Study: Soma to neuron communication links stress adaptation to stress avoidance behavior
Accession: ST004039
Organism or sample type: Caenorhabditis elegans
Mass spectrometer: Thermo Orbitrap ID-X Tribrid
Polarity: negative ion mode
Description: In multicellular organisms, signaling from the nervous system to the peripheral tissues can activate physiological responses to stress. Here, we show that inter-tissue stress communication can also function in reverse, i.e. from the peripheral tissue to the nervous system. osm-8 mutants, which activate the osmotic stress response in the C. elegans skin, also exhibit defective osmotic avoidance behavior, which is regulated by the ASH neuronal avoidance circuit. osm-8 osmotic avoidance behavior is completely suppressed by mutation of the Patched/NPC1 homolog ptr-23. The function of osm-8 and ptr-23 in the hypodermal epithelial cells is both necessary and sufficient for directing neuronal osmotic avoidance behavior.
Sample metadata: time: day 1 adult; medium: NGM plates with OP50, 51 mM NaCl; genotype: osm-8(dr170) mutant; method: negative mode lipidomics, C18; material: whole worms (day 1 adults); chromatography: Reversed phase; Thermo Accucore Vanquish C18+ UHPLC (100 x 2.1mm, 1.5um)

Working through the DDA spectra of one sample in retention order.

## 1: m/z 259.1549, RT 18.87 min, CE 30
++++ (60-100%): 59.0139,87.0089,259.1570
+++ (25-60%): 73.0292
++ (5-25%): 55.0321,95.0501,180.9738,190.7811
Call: The ion is C13H23O5-.
Peak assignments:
- 259.1570: C13H23O5- (precursor)
- 95.0501: C6H7O-
- 87.0089: C3H3O3-
- 73.0292: C3H5O2-
- 59.0139: C2H3O2-

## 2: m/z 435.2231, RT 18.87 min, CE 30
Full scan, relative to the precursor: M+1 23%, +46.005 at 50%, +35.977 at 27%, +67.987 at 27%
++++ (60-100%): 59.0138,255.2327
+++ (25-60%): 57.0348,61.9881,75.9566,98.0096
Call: The ion is C20H35O10-. This ion alone may not settle the call.
Peak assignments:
- 255.2327: C16H31O2-
- 59.0138: C2H3O2-
- 57.0348: C3H5O-

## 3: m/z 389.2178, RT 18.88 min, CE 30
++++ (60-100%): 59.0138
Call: The ion is C19H33O8-.
Peak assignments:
- 59.0138: C2H3O2-

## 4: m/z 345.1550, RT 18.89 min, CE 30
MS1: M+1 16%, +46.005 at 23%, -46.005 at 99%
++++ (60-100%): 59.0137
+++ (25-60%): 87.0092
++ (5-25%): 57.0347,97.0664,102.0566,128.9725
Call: Tentative composition C16H25O8-.
Peak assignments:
- 97.0664: C6H9O-
- 87.0092: C3H3O3-
- 59.0137: C2H3O2-
- 57.0347: C3H5O-

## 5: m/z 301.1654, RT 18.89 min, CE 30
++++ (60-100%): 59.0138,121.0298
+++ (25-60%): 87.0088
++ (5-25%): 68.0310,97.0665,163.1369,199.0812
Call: The ion is C15H25O6-.
Peak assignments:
- 121.0298: C7H5O2-
- 97.0665: C6H9O-
- 87.0088: C3H3O3-
- 59.0138: C2H3O2-

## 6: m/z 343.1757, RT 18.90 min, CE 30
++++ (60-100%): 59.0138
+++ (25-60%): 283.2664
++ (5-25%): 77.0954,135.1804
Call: The ion is C17H27O7-.
Peak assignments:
- 59.0138: C2H3O2-

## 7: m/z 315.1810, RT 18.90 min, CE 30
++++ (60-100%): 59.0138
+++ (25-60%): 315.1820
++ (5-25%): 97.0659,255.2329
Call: The ion is C16H27O6-.
Peak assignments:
- 315.1820: C16H27O6- (precursor)
- 97.0659: C6H9O-
- 59.0138: C2H3O2-

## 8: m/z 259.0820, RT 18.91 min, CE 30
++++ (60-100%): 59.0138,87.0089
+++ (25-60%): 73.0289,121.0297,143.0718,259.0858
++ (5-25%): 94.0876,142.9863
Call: The ion is C11H15O7-.
Peak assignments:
- 143.0718: C7H11O3-
- 121.0297: C7H5O2-
- 87.0089: C3H3O3-
- 73.0289: C3H5O2-
- 59.0138: C2H3O2-
